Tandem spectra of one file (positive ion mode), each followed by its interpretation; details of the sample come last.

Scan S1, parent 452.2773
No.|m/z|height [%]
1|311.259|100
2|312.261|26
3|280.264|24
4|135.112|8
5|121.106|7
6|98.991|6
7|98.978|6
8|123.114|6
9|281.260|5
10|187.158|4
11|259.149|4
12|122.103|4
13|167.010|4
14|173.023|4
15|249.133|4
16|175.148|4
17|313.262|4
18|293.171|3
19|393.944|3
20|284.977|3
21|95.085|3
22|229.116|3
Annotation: lysophosphatidylethanolamine; LPE 16:1; C21H42NO7P; [M+H]+. tR 5.6 min.
Peaks: 280.264 C18H34NO+ (loss of C3H9O6P); 311.259 C19H35O3+ (loss of C2H8NO4P)

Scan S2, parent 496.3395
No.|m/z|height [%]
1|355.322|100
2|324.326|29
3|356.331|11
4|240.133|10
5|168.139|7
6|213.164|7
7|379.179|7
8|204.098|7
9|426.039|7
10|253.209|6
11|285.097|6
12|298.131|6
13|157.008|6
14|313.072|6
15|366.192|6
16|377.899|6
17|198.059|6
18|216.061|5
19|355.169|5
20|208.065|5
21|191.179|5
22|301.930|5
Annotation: Fragments are those of a lysophosphatidylethanolamine. Mass fits LPE 19:0, C24H50NO7P, as [M+H]+. tR 6.7 min.
Peaks: 168.139 C10H18NO+; 191.179 C14H23+; 213.164 C16H21+; 216.061 C5H15NO6P+; 324.326 C21H42NO+ (loss of C3H9O6P); 355.322 C22H43O3+ (loss of C2H8NO4P)

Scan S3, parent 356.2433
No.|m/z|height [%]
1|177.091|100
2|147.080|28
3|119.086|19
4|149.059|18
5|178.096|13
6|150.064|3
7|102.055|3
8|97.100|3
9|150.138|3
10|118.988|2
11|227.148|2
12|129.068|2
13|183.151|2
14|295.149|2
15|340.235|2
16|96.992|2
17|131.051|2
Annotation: Tentative: Piperonyl butoxide (C19H30O5, [M+NH4]+), CCCCOCCOCCOCc1cc2c(cc1CCC)OCO2, or a close isomer. tR 6.5 min.
Peaks: 119.086 C9H11+; 147.080 C10H11O+; 149.059 C9H9O2+; 177.091 C11H13O2+ (loss of C8H21NO3)

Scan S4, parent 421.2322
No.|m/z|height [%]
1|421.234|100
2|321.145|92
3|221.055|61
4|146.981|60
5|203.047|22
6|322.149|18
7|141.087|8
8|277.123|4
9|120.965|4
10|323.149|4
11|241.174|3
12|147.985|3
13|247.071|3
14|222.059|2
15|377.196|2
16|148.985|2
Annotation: Ion formula C18H39NaO7P+; adduct and structure open. Confidence 1.00. tR 6.3 min.
Peaks: 146.981 C2H5NaO4P+; 321.145 C12H27NaO6P+ (loss of C6H12O); 421.234 C18H39NaO7P+ precursor

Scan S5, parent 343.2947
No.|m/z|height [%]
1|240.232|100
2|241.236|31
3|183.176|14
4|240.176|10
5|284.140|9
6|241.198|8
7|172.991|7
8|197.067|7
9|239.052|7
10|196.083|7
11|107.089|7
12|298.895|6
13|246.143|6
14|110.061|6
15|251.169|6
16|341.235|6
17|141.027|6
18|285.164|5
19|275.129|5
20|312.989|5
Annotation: Ion formula C19H39N2O3+; adduct and structure open. Confidence 0.94. tR 4.8 min.
Peaks: 110.061 C6H8NO+; 240.232 C15H30NO+ (loss of C4H9NO2)

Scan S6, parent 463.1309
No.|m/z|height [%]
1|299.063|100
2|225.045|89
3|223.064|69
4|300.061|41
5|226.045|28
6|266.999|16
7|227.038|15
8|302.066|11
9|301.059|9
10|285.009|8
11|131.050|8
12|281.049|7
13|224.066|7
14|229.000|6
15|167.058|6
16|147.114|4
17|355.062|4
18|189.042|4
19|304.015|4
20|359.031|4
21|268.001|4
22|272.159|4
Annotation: Ion formula C23H22F3N2O3S+; adduct and structure open. Confidence 0.92. tR 7.1 min.
Peaks: 147.114 C6H15N2O2+; 223.064 C14H8FN2+; 226.045 C14H6F2N+; 355.062 C17H14F3O3S+ (loss of C6H8N2)

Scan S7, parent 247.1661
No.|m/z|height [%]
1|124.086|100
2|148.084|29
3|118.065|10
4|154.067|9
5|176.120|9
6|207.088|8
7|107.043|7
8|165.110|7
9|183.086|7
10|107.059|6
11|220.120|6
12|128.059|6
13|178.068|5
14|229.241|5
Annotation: Ion formula C12H19N6+; adduct and structure open. Confidence 0.92. tR 7.9 min.
Peaks: 107.059 C6H7N2+ (loss of C6H12N4); 118.065 C8H8N+ (loss of C4H11N5); 124.086 C6H10N3+ (loss of C6H9N3)

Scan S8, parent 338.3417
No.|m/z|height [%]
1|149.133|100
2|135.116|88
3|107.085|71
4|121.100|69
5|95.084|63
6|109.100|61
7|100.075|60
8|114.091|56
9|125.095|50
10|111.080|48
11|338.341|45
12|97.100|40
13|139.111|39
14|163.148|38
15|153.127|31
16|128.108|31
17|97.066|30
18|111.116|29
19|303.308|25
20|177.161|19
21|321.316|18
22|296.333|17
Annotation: [M+H]+ of C22H43NO. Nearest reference: FA 22:1 amide; the fit is partial. tR 8.4 min.
Peaks: 95.084 C7H11+; 97.100 C7H13+; 100.075 C5H10NO+; 107.085 C8H11+; 109.100 C8H13+; 111.116 C8H15+; 114.091 C6H12NO+; 121.100 C9H13+; 125.095 C8H13O+; 128.108 C7H14NO+; 135.116 C10H15+; 139.111 C9H15O+ (loss of C13H29N); 149.133 C11H17+ (loss of C11H27NO); 153.127 C10H17O+ (loss of C12H27N); 163.148 C12H19+ (loss of C10H25NO); 321.316 C22H41O+ (loss of NH3); 338.341 C22H44NO+ precursor

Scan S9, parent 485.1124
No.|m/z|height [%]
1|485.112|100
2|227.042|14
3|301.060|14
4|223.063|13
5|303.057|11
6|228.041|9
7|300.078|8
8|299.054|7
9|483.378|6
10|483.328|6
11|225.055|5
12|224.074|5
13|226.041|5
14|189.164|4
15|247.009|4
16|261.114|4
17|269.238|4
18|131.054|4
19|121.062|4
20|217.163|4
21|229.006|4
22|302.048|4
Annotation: Ion formula C23H21F3N2NaO3S+; adduct and structure open. This ion alone may not settle the call. Confidence 0.90. tR 7.1 min.
Peaks: 121.062 C6H10NaO+; 223.063 C12H9FN2Na+; 485.112 C23H21F3N2NaO3S+ precursor

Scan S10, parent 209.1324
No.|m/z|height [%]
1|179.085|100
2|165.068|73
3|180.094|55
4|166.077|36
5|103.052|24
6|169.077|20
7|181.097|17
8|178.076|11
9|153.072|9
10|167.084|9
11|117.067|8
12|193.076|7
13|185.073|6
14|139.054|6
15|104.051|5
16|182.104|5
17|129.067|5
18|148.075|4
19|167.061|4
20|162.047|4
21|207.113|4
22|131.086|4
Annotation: Ion formula C16H17+; adduct and structure open. Confidence 1.00. tR 5.6 min.
Candidates for C16H18O [M+H-H2O]+, with the chance of each: 1-(4-ethylphenyl)-2-phenylethanol, CCc1ccc(C(O)Cc2ccccc2)cc1: 15%; 1-(3-ethylphenyl)-1-phenylethanol, CCc1cccc(C(C)(O)c2ccccc2)c1: 6%; 2-(4-ethylphenyl)-1-phenylethanol, CCc1ccc(CC(O)c2ccccc2)cc1: 5%; 1-(4-ethylphenyl)-1-phenylethanol, CCc1ccc(C(C)(O)c2ccccc2)cc1: 5%; something else: 69%
Peaks: 139.054 C11H7+ (loss of C5H10); 165.068 C13H9+ (loss of C3H8); 167.084 C13H11+ (loss of C3H6); 179.085 C14H11+ (loss of C2H6)

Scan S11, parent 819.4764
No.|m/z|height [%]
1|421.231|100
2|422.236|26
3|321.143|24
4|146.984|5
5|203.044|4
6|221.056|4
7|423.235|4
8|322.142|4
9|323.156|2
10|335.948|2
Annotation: Ion formula C36H78NaO14P2+; adduct and structure open. Confidence 0.97. tR 6.3 min.
Peaks: 146.984 C4H4O4P+

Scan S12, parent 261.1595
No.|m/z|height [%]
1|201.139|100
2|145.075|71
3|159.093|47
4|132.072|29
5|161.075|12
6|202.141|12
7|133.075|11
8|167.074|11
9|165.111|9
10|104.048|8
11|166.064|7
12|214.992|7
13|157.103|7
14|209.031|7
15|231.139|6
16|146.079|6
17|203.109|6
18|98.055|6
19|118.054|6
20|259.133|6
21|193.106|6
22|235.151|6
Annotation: Likely formula C15H20N2O2 ([M+H]+, ion C15H21N2O2+). Confidence 0.91. tR 5.8 min.
Peaks: 104.048 C7H6N+ (loss of C8H15NO2); 145.075 C9H9N2+ (loss of C6H12O2); 159.093 C10H11N2+ (loss of C5H10O2); 166.064 C12H8N+ (loss of C3H13NO2); 201.139 C13H17N2+ (loss of C2H4O2)

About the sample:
Source: Actinomycetes
Preparation in this study: Actinomycete culture extracts (ethyl acetate, DCM/MeOH and other fractions); UltiMate 3000 UPLC with Bruker Maxis Q-TOF, ESI.
Project: T ISH SEVEN STRAIN MODELLING
